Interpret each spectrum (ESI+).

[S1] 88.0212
{"data": [[61.010,0.423,"C2H5S+"],[59.987,0.106],[58.995,1.000,"C2H3S+"],[57.988,0.317],[46.063,0.106],[44.979,0.317,"CHS+"],[44.054,0.317],[42.038,0.212]]}
Interpretation: Composition C3H6NS+; not identified further. May be an in-source fragment. Observed at 3.9 min.

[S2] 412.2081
{"data": [[412.209,0.188,"C17H35NO8P+ precursor"],[394.191,0.126],[258.111,0.063,"C8H21NO6P+"],[229.143,0.126,"C12H21O4+"],[191.052,0.063],[191.037,0.063],[187.091,0.063],[184.099,0.063],[184.076,1.000,"C12H10NO+"],[148.057,0.063],[125.005,0.063],[104.106,0.901,"C5H14NO+"],[98.984,0.063,"H4O4P+"],[88.018,0.063],[86.094,0.126],[85.029,0.791,"C4H5O2+"],[60.085,0.126],[57.067,0.126]]}
Interpretation: Likely formula C17H34NO8P ([M+H]+, ion C17H35NO8P+). Likely class: Glycerophospholipids. Observed at 3.9 min.

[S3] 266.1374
{"data": [[144.100,0.059],[134.031,0.069],[105.034,0.046,"C7H5O+"],[85.028,1.000,"C4H5O2+"],[57.033,0.032]]}
Interpretation: Composition C14H20NO4+; not identified further. Observed at 3.9 min.

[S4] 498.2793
{"data": [[393.237,0.084,"C19H38O6P+"],[326.280,0.084],[313.274,1.000,"C19H37O3+"],[311.250,0.042],[239.232,0.042],[173.018,0.042],[155.023,0.042],[155.016,0.084],[155.009,0.211],[109.095,0.042],[106.049,0.084,"C3H8NO3+"],[95.081,0.042],[88.034,0.084]]}
Interpretation: Composition C22H45NO9P+; not identified further. Likely class: Glycerophospholipids. Observed at 4.0 min.

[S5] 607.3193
{"data": [[445.256,0.112],[435.299,0.112],[365.298,1.000],[317.058,0.223],[317.043,0.223],[313.274,0.223],[299.033,0.112],[291.258,0.559],[290.242,0.112],[273.268,0.447],[273.235,0.112,"C15H30FN2O+"],[193.189,0.112],[191.188,0.112],[189.165,0.112,"C11H22FO+"],[177.163,0.112,"C13H21+"],[175.145,0.112,"C8H19N2O2+"],[155.012,0.864],[121.099,0.112],[111.117,0.112,"C8H15+"],[97.098,0.112],[95.083,0.112],[83.081,0.112]]}
Interpretation: Formula only (level 4): C31H39FN8O4, [M+H]+. Observed at 4.0 min.

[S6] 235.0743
{"data": [[132.047,0.093,"C5H10NOS+"],[130.051,0.021],[116.016,0.058,"C4H6NOS+"],[115.027,0.036],[114.036,1.000,"C5H8NS+"],[99.014,0.021],[98.061,0.021],[88.023,0.080],[87.028,0.048],[81.057,0.211],[80.049,0.049,"C5H6N+"],[74.059,0.029],[74.005,0.069,"C2H4NS+"],[73.010,0.029],[68.049,0.021],[58.995,0.053,"C2H3S+"],[56.048,0.021]]}
Interpretation: Likely formula C8H14N2O4S ([M+H]+, ion C8H15N2O4S+). Likely class: Carboxylic acids and derivatives. Observed at 4.0 min.

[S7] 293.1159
{"data": [[182.076,0.129],[170.062,0.086,"C8H12NOS+"],[168.065,0.129,"C8H10NO3+"],[164.072,0.410,"C6H14NO2S+"],[156.060,0.043],[154.083,0.043],[147.048,0.743,"C6H11O2S+"],[130.056,0.086],[130.046,0.129],[128.068,0.043],[122.053,0.086],[119.081,0.043],[116.075,0.172],[115.077,0.043],[115.018,0.043],[104.053,1.000,"C4H10NS+"],[97.063,0.043],[88.035,0.043],[87.024,0.172],[84.044,0.895,"C4H6NO+"],[61.011,0.277,"C2H5S+"],[56.049,0.507,"C3H6N+"]]}
Interpretation: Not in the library, but it fragments like gamma-Glutamylmethionine (CSCCC(N=C(O)CCC(N)C(=O)O)C(=O)O) offset by +14.0157 = +CH2. So [M+H]+ of C11H20N2O5S. Likely change: one more CH2 (methylated form or homolog). Treat the relationship as a lead only. Observed at 4.0 min.

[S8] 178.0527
{"data": [[132.055,0.089],[132.047,0.089,"C5H10NOS+"],[115.024,0.134],[114.037,1.000,"C5H8NS+"],[99.010,0.134],[89.007,0.134],[88.020,0.365],[87.022,0.089],[86.990,0.178,"C3H3OS+"],[81.057,0.223],[80.048,0.089,"C5H6N+"],[74.056,0.178],[74.007,0.134],[73.006,0.089],[70.069,0.089],[68.048,0.089,"C4H6N+"],[58.994,0.573,"C2H3S+"],[57.988,0.089],[57.029,0.089],[56.048,0.089],[44.050,0.089,"C2H6N+"],[43.018,0.134,"C2H3O+"]]}
Interpretation: Likely formula C6H11NO3S ([M+H]+, ion C6H12NO3S+). Likely class: Carboxylic acids and derivatives. Observed at 4.0 min.
Ranked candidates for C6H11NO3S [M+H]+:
  0.10 2-(2-oxopropylamino)-3-sulfanylpropanoic acid, CC(=O)CNC(CS)C(=O)O
  0.07 CC(O)C1NC(C(=O)O)CS1 (in silico)
  0.05 5-methyl-1-oxido-1,4-thiazinan-1-ium-3-carboxylic acid, CC1C[S+]([O-])CC(C(=O)O)N1
  0.78 none of these

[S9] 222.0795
{"data": [[163.044,0.235],[130.051,0.086,"C5H8NO3+"],[117.035,0.280,"C5H9OS+"],[101.059,0.170,"C5H9O2+"],[99.024,0.166],[98.975,0.077,"H3O4S+"],[91.020,1.000,"C3H7OS+"],[89.043,0.040,"C4H9S+"],[88.041,0.076],[86.992,0.030],[84.042,0.294],[73.010,0.175,"C3H5S+"],[70.028,0.024],[65.038,0.024],[62.992,0.084],[61.011,0.050,"C2H5S+"],[60.043,0.024],[59.047,0.045],[56.052,0.065],[55.054,0.062,"C4H7+"],[44.983,0.030],[43.018,0.106,"C2H3O+"]]}
Interpretation: Composition C8H16NO4S+; not identified further. Likely class: Carboxylic acids and derivatives. Observed at 4.0 min.

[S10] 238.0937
{"data": [[220.081,0.645,"C9H10N5O2+"],[202.072,0.100,"C9H8N5O+"],[194.067,0.216,"C7H8N5O2+"],[193.064,0.201],[192.083,0.660],[191.082,0.171],[178.073,1.000,"C7H8N5O+"],[177.062,0.831],[175.057,0.320],[174.097,0.125],[165.064,0.125],[161.043,0.125],[147.069,0.352],[135.066,0.240,"C6H7N4+"],[133.052,0.237],[124.058,0.100],[123.036,0.125],[108.052,0.160],[88.037,0.075],[80.048,0.075,"C5H6N+"],[67.027,0.075],[43.017,0.125]]}
Interpretation: Likely formula C9H11N5O3 ([M+H]+, ion C9H12N5O3+). Likely class: Pteridines and derivatives. Observed at 4.0 min.
Ranked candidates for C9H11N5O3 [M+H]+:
  0.19 Biopterin, CC(O)C(O)c1cnc2[nH]c(=N)nc(O)c2n1
  0.17 7-[(1R,2S)-1,2-dihydroxypropyl]-2-imino-4aH-pteridin-4-one, CC(O)C(O)C1=NC2=NC(=N)NC(=O)C2N=C1
  0.64 none of these

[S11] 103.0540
{"data": [[77.039,1.000,"C6H5+"],[51.022,0.128,"C4H3+"],[50.015,0.052]]}
Interpretation: Composition C8H7+; not identified further. May be an in-source fragment. Observed at 4.1 min.

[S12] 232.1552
{"data": [[85.029,1.000,"C4H5O2+"],[60.081,0.044,"C3H10N+"]]}
Interpretation: Composition C11H22NO4+; not identified further. Likely class: Fatty Acyls. Observed at 4.1 min.

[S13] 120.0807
{"data": [[120.082,0.086,"C8H10N+ precursor"],[118.067,0.032],[103.055,0.655,"C8H7+"],[102.041,0.031],[93.068,0.056],[91.054,0.277,"C7H7+"],[77.038,1.000,"C6H5+"],[65.040,0.042],[51.022,0.053,"C4H3+"],[50.014,0.038],[42.034,0.036]]}
Interpretation: Composition C8H10N+; not identified further. Observed at 4.1 min.

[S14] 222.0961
{"data": [[144.063,0.217],[138.053,1.000],[127.040,0.028],[126.052,0.340],[114.055,0.048,"C5H8NO2+"],[109.028,0.226,"C6H5O2+"],[108.045,0.031],[99.047,0.037],[98.061,0.253,"C5H8NO+"],[97.024,0.143],[96.044,0.447,"C5H6NO+"],[84.042,0.307],[83.011,0.024],[81.036,0.124],[80.046,0.034],[70.067,0.037],[69.033,0.099,"C4H5O+"],[61.026,0.053],[60.043,0.091],[56.048,0.024],[55.020,0.035],[43.019,0.046,"C2H3O+"]]}
Interpretation: Likely formula C8H15NO6 ([M+H]+, ion C8H16NO6+). Likely class: Organooxygen compounds. Observed at 4.1 min.
Ranked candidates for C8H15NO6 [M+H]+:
  0.38 N-acetylglucosamine, CC(=O)NC1C(O)OC(CO)C(O)C1O
  0.11 N-Acetyl-D-Mannosamine, CC(=O)NC(C=O)C(O)C(O)C(O)CO
  0.04 CC(=O)NC(C(=O)C(O)CO)C(O)CO
  0.47 none of these

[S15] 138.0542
{"data": [[96.044,1.000,"C5H6NO+"],[82.066,0.273,"C5H8N+"],[78.042,0.273],[69.038,0.409],[69.030,0.136],[68.048,0.545,"C4H6N+"],[67.039,0.136],[43.021,0.273],[42.038,0.136],[42.032,0.273],[41.039,0.409,"C3H5+"]]}
Interpretation: Composition C7H8NO2+; not identified further. May be an in-source fragment. Observed at 4.2 min.

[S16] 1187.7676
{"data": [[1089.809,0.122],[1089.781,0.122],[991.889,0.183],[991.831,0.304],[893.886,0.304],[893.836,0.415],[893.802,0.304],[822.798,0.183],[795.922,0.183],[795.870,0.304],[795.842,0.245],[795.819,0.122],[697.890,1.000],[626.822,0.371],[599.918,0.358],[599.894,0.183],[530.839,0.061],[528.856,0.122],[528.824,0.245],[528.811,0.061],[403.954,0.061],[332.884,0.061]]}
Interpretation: Unassigned. Observed at 4.3 min.

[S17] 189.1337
{"data": [[172.108,0.023],[130.093,0.046],[119.071,0.023],[112.088,0.035],[86.100,0.035],[70.065,1.000,"C4H8N+"],[60.057,0.108],[60.051,0.163]]}
Interpretation: Likely formula C7H16N4O2 ([M+H]+, ion C7H17N4O2+). Likely class: Carboxylic acids and derivatives. Observed at 4.4 min.
Ranked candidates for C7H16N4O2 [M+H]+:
  0.13 Arginine methyl ester, COC(=O)C(N)CCCN=C(N)N
  0.87 none of these

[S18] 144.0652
{"data": [[72.045,1.000,"C3H6NO+"],[58.062,1.000],[55.014,1.000],[53.038,1.000,"C4H5+"]]}
Interpretation: Composition C6H10NO3+; not identified further. May be an in-source fragment. Observed at 4.5 min.

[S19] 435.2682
{"data": [[362.015,0.033],[218.142,1.000],[159.064,0.114,"C7H11O4+"],[144.103,0.022],[85.028,0.137,"C4H5O2+"],[60.081,0.022]]}
Interpretation: Composition C20H39N2O8+; not identified further. Likely class: Fatty Acyls. Observed at 4.5 min.
Ranked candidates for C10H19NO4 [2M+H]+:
  0.30 Propionylcarnitine, CCC(=O)OC(CC(=O)[O-])C[N+](C)(C)C
  0.70 none of these

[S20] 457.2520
{"data": [[240.124,0.405,"C12H18NO4+"],[181.046,1.000]]}
Interpretation: Composition C20H38N2NaO8+; not identified further. Another ion of the same compound would help confirm this. Observed at 4.5 min.

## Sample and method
Organism: Homo sapiens
Instrument: ABI Sciex 6600 TripleTOF
Strain: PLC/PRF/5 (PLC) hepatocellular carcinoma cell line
Genotype: wild type
Material: Cultured cells
Run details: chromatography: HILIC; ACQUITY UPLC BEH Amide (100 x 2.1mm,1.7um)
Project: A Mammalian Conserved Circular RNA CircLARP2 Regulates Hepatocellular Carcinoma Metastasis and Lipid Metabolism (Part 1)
